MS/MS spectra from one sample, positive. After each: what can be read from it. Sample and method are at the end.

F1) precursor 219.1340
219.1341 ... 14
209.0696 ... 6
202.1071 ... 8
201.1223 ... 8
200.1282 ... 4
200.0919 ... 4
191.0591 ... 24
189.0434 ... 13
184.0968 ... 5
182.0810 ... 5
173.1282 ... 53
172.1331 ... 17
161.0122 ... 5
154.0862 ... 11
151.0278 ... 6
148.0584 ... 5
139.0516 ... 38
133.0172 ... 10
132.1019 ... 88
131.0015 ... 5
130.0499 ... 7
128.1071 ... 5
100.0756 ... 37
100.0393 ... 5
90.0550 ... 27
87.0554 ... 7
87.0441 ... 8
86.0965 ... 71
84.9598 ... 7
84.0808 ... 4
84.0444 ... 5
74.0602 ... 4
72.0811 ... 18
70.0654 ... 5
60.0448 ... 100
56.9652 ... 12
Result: Ion C9H19N2O4+, likely [M+H]+ of C9H18N2O4; structure open. (p = 0.95). RT = 37 s.
Peaks:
  60.0448 C2H6NO+
  70.0654 C4H8N+
  72.0811 C4H10N+
  74.0602 C3H8NO+
  84.0444 C4H6NO+
  84.0808 C5H10N+
  86.0965 C5H12N+
  87.0441 C4H7O2+
  87.0554 C3H7N2O+
  90.0550 C3H8NO2+
  100.0393 C4H6NO2+
  100.0756 C5H10NO+
  128.1071 C7H14NO+
  130.0499 C5H8NO3+
  132.1019 C6H14NO2+
  154.0862 C8H12NO2+
  173.1282 C8H17N2O2+
  184.0968 C9H14NO3+
  201.1223 C9H17N2O3+
  202.1071 C9H16NO4+
  219.1341 C9H19N2O4+ precursor

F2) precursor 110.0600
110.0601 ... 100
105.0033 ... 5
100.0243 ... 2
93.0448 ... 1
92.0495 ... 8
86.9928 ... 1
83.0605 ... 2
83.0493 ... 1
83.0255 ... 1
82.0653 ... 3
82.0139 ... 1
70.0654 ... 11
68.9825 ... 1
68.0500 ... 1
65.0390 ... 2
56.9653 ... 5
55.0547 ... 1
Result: Ion C6H8NO+, likely [M+H]+ of C6H7NO; structure open. (p = 0.97). RT = 22 s.
Peaks:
  55.0547 C4H7+
  65.0390 C5H5+
  68.0500 C4H6N+
  82.0653 C5H8N+
  83.0493 C5H7O+
  92.0495 C6H6N+
  110.0601 C6H8NO+ precursor

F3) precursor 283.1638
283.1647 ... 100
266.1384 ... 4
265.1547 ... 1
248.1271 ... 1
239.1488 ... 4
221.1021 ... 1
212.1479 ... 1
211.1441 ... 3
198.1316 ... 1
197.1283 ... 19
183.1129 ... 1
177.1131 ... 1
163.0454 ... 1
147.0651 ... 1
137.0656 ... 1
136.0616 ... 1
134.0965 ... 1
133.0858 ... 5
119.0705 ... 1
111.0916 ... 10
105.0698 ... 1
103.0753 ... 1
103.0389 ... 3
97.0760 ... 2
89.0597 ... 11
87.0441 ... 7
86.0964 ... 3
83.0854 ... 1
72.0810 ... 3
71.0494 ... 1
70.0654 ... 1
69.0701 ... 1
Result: Best ion formula, uncertain: C14H23N2O4+. Another ion of the same compound would help confirm this. (p = 0.61). RT = 55 s.
Peaks:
  72.0810 C4H10N+
  86.0964 C5H12N+
  87.0441 C4H7O2+
  97.0760 C5H9N2+
  103.0389 C4H7O3+
  103.0753 C5H11O2+
  105.0698 C8H9+
  111.0916 C6H11N2+
  183.1129 C9H15N2O2+
  197.1283 C10H17N2O2+
  211.1441 C11H19N2O2+
  266.1384 C14H20NO4+
  283.1647 C14H23N2O4+ precursor

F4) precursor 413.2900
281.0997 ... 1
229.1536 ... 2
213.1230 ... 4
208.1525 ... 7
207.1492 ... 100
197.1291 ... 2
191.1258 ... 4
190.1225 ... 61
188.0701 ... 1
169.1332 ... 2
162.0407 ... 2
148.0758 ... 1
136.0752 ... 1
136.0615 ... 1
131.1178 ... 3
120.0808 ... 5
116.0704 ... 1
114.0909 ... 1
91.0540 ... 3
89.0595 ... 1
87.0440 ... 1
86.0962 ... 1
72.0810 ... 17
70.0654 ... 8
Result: The ion is C24H37N4O2+. (p = 0.99). RT = 64 s.
Peaks:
  70.0654 C4H8N+
  72.0810 C4H10N+
  120.0808 C8H10N+
  190.1225 C12H16NO+
  207.1492 C12H19N2O+

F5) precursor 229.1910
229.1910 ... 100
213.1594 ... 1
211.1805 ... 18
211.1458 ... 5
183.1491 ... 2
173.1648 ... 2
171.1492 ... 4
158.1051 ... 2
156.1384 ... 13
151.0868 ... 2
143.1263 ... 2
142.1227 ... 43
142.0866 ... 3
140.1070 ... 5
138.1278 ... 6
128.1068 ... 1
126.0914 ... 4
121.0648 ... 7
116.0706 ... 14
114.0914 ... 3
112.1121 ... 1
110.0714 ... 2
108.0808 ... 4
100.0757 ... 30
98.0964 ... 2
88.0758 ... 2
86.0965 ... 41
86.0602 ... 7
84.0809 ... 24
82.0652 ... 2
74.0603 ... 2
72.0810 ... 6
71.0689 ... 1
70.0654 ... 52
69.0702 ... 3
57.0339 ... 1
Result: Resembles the [M+H]+ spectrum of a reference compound (CCCC(=O)NCCCCCNC(C)=O, m/z 215.1754); the precursor differs by +CH2. 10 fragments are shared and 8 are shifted. So [M+H]+ of C12H24N2O2. The formula is firmer than the structure. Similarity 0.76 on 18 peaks. RT = 26 s.
Peaks:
  69.0702 C5H9+
  70.0654 C4H8N+
  72.0810 C4H10N+
  74.0603 C3H8NO+
  84.0809 C5H10N+
  86.0602 C4H8NO+
  86.0965 C5H12N+
  88.0758 C4H10NO+
  98.0964 C6H12N+
  116.0706 C5H10NO2+
  126.0914 C7H12NO+
  128.1068 C7H14NO+
  138.1278 C9H16N+
  140.1070 C8H14NO+
  142.1227 C8H16NO+
  156.1384 C9H18NO+
  173.1648 C9H21N2O+
  211.1805 C12H23N2O+
  229.1910 C12H25N2O2+ precursor

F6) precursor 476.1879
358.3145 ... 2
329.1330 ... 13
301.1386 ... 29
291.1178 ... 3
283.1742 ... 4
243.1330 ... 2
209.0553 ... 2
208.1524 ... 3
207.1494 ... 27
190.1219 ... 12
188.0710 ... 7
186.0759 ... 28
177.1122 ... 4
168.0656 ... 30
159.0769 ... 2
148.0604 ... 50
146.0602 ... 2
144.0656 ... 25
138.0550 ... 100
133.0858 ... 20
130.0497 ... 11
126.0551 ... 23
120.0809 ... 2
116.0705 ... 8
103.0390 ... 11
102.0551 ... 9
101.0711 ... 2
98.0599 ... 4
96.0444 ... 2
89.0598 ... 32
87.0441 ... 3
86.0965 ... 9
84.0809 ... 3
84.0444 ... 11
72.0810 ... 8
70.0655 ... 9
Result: Formula C19H29N3O11, ion [M+H]+. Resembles (anNAM)-Ae (CC(=O)NC1C2OCC(O2)C(O)C1OC(C)C(=O)NC(C)C(=O)NC(CCC(=O)O)C(=O)O) but not peak for peak; possibly an isomer. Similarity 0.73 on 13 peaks. RT = 62 s.
Peaks:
  84.0809 C5H10N+
  98.0599 C5H8NO+
  102.0551 C4H8NO2+
  116.0705 C5H10NO2+
  126.0551 C6H8NO2+
  130.0497 C5H8NO3+
  138.0550 C7H8NO2+
  144.0656 C6H10NO3+
  148.0604 C5H10NO4+
  168.0656 C8H10NO3+
  186.0759 C8H12NO4+
  301.1386 C13H21N2O6+
  329.1330 C14H21N2O7+

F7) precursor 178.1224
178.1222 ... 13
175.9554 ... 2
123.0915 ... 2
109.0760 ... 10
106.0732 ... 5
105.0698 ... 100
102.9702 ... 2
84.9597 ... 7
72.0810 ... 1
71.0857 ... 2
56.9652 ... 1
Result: The ion is C11H16NO+. (p = 1.00). RT = 67 s.
Peaks:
  105.0698 C8H9+
  178.1222 C11H16NO+ precursor

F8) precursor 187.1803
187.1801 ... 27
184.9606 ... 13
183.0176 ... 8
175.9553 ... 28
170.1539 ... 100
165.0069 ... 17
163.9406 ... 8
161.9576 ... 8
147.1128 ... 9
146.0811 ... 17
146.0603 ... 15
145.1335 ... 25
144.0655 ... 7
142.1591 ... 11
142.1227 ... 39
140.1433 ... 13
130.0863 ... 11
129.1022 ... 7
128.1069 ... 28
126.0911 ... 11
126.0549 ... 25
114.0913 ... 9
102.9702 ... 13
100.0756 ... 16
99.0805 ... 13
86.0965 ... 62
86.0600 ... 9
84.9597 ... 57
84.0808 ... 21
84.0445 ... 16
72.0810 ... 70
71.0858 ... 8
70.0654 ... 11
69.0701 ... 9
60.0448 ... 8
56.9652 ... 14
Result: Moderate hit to putrescine-C6:0, CCCCCC(=O)NCCCCN; C10H22N2O as [M+H]+. The formula is firmer than the structure. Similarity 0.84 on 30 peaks. RT = 112 s.
Peaks:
  60.0448 C2H6NO+
  69.0701 C5H9+
  70.0654 C4H8N+
  71.0858 C5H11+
  72.0810 C4H10N+
  84.0445 C4H6NO+
  84.0808 C5H10N+
  86.0600 C4H8NO+
  86.0965 C5H12N+
  99.0805 C6H11O+
  114.0913 C6H12NO+
  128.1069 C7H14NO+
  129.1022 C6H13N2O+
  140.1433 C9H18N+
  142.1227 C8H16NO+
  142.1591 C9H20N+
  145.1335 C7H17N2O+
  170.1539 C10H20NO+
  187.1801 C10H23N2O+ precursor

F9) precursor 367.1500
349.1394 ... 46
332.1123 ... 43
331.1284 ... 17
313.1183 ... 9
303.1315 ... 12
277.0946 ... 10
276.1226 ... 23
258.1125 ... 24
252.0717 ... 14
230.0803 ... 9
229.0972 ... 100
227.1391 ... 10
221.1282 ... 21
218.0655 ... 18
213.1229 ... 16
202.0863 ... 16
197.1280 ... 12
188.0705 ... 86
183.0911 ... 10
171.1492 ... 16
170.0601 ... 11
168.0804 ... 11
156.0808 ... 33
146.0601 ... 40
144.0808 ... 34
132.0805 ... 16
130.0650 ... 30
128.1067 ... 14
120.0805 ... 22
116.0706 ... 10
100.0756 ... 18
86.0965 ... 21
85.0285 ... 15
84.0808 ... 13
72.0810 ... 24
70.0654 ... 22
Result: Ion C17H23N2O7+, likely [M+H]+ of C17H22N2O7; structure open. (p = 0.95). RT = 41 s.
Peaks:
  70.0654 C4H8N+
  72.0810 C4H10N+
  84.0808 C5H10N+
  85.0285 C4H5O2+
  86.0965 C5H12N+
  100.0756 C5H10NO+
  116.0706 C5H10NO2+
  120.0805 C8H10N+
  128.1067 C7H14NO+
  130.0650 C9H8N+
  132.0805 C9H10N+
  144.0808 C10H10N+
  146.0601 C9H8NO+
  156.0808 C11H10N+
  168.0804 C12H10N+
  170.0601 C11H8NO+
  171.1492 C9H19N2O+
  183.0911 C12H11N2+
  188.0705 C11H10NO2+
  197.1280 C10H17N2O2+
  202.0863 C12H12NO2+
  213.1229 C10H17N2O3+
  218.0655 C8H12NO6+
  221.1282 C12H17N2O2+
  227.1391 C11H19N2O3+
  229.0972 C13H13N2O2+
  230.0803 C13H12NO3+
  258.1125 C15H16NO3+
  276.1226 C15H18NO4+
  277.0946 C14H15NO5+•
  303.1315 C13H21NO7+•
  313.1183 C17H17N2O4+
  331.1284 C17H19N2O5+
  332.1123 C17H18NO6+
  349.1394 C17H21N2O6+
Structure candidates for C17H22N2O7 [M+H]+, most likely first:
  1-beta-D-Glucopyranosyl-L-tryptophan, NC(Cc1cn(C2OC(CO)C(O)C(O)C2O)c2ccccc12)C(=O)O 0.09
  Tryptophan 2-C-mannoside, NC(Cc1c(C2OC(CO)C(O)C(O)C2O)[nH]c2ccccc12)C(=O)O 0.06
  not listed 0.85

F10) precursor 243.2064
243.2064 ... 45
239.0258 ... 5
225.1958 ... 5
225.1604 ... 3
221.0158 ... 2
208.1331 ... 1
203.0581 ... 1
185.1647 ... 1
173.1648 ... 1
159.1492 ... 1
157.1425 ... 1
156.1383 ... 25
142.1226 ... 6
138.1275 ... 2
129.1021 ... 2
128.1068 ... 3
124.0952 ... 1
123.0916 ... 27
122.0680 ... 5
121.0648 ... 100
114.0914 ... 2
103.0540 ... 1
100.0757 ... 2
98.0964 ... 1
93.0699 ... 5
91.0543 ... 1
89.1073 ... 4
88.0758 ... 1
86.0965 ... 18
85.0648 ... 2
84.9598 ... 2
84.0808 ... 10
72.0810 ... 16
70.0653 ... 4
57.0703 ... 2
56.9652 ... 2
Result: Best ion formula, uncertain: C13H27N2O2+. (p = 0.90). RT = 56 s.
Peaks:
  72.0810 C4H10N+
  84.0808 C5H10N+
  86.0965 C5H12N+
  93.0699 C7H9+
  121.0648 C8H9O+
  123.0916 C7H11N2+
  142.1226 C8H16NO+
  156.1383 C9H18NO+
  225.1958 C13H25N2O+
  243.2064 C13H27N2O2+ precursor

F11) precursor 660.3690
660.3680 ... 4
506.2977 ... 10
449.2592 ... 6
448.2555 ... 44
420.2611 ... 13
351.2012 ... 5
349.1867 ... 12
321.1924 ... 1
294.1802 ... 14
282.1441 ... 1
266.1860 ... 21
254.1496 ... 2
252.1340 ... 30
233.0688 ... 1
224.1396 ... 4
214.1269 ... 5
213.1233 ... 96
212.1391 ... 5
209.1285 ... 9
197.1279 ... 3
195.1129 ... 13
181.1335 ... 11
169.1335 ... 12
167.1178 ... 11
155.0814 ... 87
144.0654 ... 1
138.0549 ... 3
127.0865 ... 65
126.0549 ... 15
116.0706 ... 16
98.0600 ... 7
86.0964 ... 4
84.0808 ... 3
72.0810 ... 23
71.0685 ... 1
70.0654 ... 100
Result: Ion C32H50N7O8+, likely [M+H]+ of C32H49N7O8; structure open. Likely class: Polypeptides. (p = 0.93). RT = 142 s.
Peaks:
  70.0654 C4H8N+
  72.0810 C4H10N+
  98.0600 C5H8NO+
  116.0706 C5H10NO2+
  126.0549 C6H8NO2+
  127.0865 C6H11N2O+
  155.0814 C7H11N2O2+
  167.1178 C9H15N2O+
  169.1335 C9H17N2O+
  181.1335 C10H17N2O+
  195.1129 C10H15N2O2+
  209.1285 C11H17N2O2+
  212.1391 C10H18N3O2+
  213.1233 C10H17N2O3+
  252.1340 C12H18N3O3+
  266.1860 C14H24N3O2+
  294.1802 C15H24N3O3+
  448.2555 C22H34N5O5+
  506.2977 C25H40N5O6+
  660.3680 C32H50N7O8+ precursor
Structure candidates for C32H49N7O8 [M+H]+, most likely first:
  CC(C)C(NC(=O)C1CCCN1C(=O)C1CCCN1C(=O)C1CCCN1C(=O)CN)C(=O)N1CCCC1C(=O)N1CCCC1C(=O)O (in silico) 0.17
  not listed 0.83

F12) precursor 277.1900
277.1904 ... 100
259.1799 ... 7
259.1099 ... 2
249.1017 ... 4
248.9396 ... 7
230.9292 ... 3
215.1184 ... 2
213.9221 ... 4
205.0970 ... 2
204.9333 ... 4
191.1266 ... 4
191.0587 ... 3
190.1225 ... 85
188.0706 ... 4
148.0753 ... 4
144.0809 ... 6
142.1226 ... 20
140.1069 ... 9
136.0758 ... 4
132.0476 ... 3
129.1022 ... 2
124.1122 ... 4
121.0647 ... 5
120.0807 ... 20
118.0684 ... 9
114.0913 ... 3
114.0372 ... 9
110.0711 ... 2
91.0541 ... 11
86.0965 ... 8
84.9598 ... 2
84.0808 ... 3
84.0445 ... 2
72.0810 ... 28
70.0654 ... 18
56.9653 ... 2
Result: Ion C16H25N2O2+, likely [M+H]+ of C16H24N2O2; structure open. (p = 0.77). RT = 122 s.
Peaks:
  70.0654 C4H8N+
  72.0810 C4H10N+
  86.0965 C5H12N+
  91.0541 C7H7+
  120.0807 C8H10N+
  121.0647 C8H9O+
  124.1122 C8H14N+
  136.0758 C8H10NO+
  140.1069 C8H14NO+
  142.1226 C8H16NO+
  144.0809 C10H10N+
  148.0753 C9H10NO+
  190.1225 C12H16NO+
  259.1799 C16H23N2O+
  277.1904 C16H25N2O2+ precursor

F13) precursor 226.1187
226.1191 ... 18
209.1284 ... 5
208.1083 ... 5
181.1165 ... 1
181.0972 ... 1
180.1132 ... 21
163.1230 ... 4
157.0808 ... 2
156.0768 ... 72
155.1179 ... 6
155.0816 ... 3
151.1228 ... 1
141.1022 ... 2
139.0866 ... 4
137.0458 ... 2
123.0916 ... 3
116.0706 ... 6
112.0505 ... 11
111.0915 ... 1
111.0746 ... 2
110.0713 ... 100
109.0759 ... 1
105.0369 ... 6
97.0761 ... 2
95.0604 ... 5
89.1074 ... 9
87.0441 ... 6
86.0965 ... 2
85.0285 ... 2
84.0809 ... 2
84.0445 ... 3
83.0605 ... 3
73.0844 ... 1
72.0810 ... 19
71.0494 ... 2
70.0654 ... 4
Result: Ion C10H16N3O3+, likely [M+H]+ of C10H15N3O3; structure open. (p = 0.97). RT = 21 s.
Peaks:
  70.0654 C4H8N+
  72.0810 C4H10N+
  87.0441 C4H7O2+
  89.1074 C4H13N2+
  95.0604 C5H7N2+
  110.0713 C5H8N3+
  112.0505 C4H6N3O+
  116.0706 C5H10NO2+
  139.0866 C7H11N2O+
  155.1179 C8H15N2O+
  156.0768 C6H10N3O2+
  180.1132 C9H14N3O+
  208.1083 C10H14N3O2+
  226.1191 C10H16N3O3+ precursor

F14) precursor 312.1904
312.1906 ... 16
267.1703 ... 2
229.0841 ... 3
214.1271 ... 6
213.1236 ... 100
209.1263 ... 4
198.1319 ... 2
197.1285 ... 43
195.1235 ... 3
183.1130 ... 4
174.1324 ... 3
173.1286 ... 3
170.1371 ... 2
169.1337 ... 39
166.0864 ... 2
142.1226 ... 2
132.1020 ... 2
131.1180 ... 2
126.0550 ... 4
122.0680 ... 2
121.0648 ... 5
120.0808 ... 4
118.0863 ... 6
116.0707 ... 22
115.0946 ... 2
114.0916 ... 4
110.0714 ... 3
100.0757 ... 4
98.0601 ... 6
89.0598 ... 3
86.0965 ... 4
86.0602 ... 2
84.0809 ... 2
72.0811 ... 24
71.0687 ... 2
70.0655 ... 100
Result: [M+H]+, C15H25N3O4, CC(C)C(N)C(=O)N1CCCC1C(=O)N1CCCC1C(=O)O, Val-pro-pro [level 2]. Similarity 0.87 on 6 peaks. RT = 26 s.
Peaks:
  70.0655 C4H8N+ pyrrolinium (proline/pyrrolidine immonium)
  72.0811 C4H10N+ valine immonium
  116.0707 C5H10NO2+ (*N1CCCC1C(=O)O)
  169.1337 C9H17N2O+ (*C1CCCN1C(=O)C(N)C(C)C)
  197.1285 C10H17N2O2+ (*C(=O)C1CCCN1C(=O)C(N)C(C)C)
  213.1236 C10H17N2O3+ (*N1CCCC1C(=O)N1CCCC1C(=O)O)
  312.1906 C15H26N3O4+ precursor

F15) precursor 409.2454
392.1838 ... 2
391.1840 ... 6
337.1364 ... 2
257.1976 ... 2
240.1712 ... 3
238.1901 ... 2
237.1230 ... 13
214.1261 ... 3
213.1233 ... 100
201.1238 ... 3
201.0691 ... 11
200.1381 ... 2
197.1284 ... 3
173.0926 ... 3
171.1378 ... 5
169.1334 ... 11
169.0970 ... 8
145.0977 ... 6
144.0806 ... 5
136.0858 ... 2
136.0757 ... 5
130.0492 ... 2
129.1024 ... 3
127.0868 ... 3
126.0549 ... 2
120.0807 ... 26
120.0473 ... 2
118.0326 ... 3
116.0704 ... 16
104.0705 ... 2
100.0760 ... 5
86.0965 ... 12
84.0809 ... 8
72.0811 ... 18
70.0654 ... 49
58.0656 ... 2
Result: Ion C20H33N4O5+, likely [M+H]+ of C20H32N4O5; structure open. (p = 0.96). RT = 109 s.
Peaks:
  70.0654 C4H8N+
  72.0811 C4H10N+
  84.0809 C5H10N+
  86.0965 C5H12N+
  100.0760 C5H10NO+
  116.0704 C5H10NO2+
  120.0807 C8H10N+
  136.0757 C8H10NO+
  144.0806 C10H10N+
  145.0977 C6H13N2O2+
  169.0970 C8H13N2O2+
  169.1334 C9H17N2O+
  171.1378 C10H19O2+
  201.0691 C16H9+
  213.1233 C10H17N2O3+
  237.1230 C12H17N2O3+
Structure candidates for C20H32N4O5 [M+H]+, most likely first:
  CC(C)C(N)C(=O)N1CCCC1C(=O)N1CCCC1C(=O)N1CCCC1C(=O)O (in silico) 0.08
  CC(C)C(NC(=O)C1CCCN1)C(=O)N1CCCC1C(=O)N1CCCC1C(=O)O (in silico) 0.07
  not listed 0.85

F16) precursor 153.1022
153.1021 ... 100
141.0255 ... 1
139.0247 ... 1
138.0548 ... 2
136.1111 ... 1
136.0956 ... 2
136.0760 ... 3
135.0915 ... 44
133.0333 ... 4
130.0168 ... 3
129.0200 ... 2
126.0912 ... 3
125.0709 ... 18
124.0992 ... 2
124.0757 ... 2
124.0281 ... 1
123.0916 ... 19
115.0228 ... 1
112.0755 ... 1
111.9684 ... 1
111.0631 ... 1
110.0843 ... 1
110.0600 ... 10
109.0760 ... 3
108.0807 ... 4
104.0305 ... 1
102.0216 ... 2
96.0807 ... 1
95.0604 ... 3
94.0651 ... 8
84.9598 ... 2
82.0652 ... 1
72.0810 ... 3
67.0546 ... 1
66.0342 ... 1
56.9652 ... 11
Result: The ion is C8H13N2O+. (p = 0.96). RT = 56 s.
Peaks:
  72.0810 C4H10N+
  94.0651 C6H8N+
  95.0604 C5H7N2+
  108.0807 C7H10N+
  109.0760 C6H9N2+
  110.0600 C6H8NO+
  123.0916 C7H11N2+
  124.0757 C7H10NO+
  125.0709 C6H9N2O+
  126.0912 C7H12NO+
  135.0915 C8H11N2+
  136.0760 C8H10NO+
  153.1021 C8H13N2O+ precursor

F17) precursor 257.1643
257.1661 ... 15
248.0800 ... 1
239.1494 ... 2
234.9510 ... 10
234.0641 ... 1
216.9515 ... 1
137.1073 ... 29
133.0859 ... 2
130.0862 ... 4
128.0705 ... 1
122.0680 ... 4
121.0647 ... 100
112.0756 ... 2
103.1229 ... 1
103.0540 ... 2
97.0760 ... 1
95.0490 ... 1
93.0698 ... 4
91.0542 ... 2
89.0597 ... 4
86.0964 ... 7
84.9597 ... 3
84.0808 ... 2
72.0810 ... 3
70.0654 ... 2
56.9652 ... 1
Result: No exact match. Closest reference: FA 8:2;O amide of tyramine ([M+H-H2O]+ 258.1489), shifted by -0.9840 (+HN -O). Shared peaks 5, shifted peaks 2. That gives C16H21N2O+. The formula is firmer than the structure. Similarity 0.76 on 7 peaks. RT = 113 s.
Peaks:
  91.0542 C7H7+
  93.0698 C7H9+
  95.0490 C6H7O+
  103.0540 C8H7+
  112.0756 C6H10NO+
  121.0647 C8H9O+
  137.1073 C8H13N2+
  257.1661 C16H21N2O+ precursor

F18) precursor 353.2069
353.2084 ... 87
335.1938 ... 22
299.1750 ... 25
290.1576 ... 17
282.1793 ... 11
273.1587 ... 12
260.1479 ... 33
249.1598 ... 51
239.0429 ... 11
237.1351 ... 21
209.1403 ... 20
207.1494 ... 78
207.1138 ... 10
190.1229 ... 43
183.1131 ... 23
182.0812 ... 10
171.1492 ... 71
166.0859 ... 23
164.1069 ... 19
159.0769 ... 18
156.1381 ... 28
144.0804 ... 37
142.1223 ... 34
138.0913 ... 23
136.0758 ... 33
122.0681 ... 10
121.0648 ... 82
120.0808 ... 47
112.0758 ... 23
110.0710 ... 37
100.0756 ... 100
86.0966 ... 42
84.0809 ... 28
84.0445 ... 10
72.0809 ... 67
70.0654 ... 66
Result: Best ion formula, uncertain: C18H29N2O5+. (p = 0.80). RT = 98 s.
Peaks:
  70.0654 C4H8N+
  72.0809 C4H10N+
  84.0445 C4H6NO+
  84.0809 C5H10N+
  86.0966 C5H12N+
  100.0756 C5H10NO+
  112.0758 C6H10NO+
  120.0808 C8H10N+
  121.0648 C8H9O+
  136.0758 C8H10NO+
  138.0913 C8H12NO+
  142.1223 C8H16NO+
  144.0804 C10H10N+
  156.1381 C9H18NO+
  159.0769 C6H11N2O3+
  164.1069 C10H14NO+
  166.0859 C9H12NO2+
  171.1492 C9H19N2O+
  182.0812 C9H12NO3+
  183.1131 C9H15N2O2+
  190.1229 C12H16NO+
  207.1138 C11H15N2O2+
  207.1494 C12H19N2O+
  209.1403 C12H19NO2+•
  237.1351 C13H19NO3+•
  249.1598 C14H21N2O2+
  260.1479 C12H22NO5+
  273.1587 C16H21N2O2+
  299.1750 C18H23N2O2+
  353.2084 C18H29N2O5+ precursor

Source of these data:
Organism or sample type: Homo sapiens
Instrument: Q Exactive
Study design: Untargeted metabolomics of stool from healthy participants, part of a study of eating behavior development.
Method: C18 RP-UHPLC, Q Exactive, positive mode
Material: stool
Clinical group: healthy
Extract: ethanol-water (9:1)
Dataset: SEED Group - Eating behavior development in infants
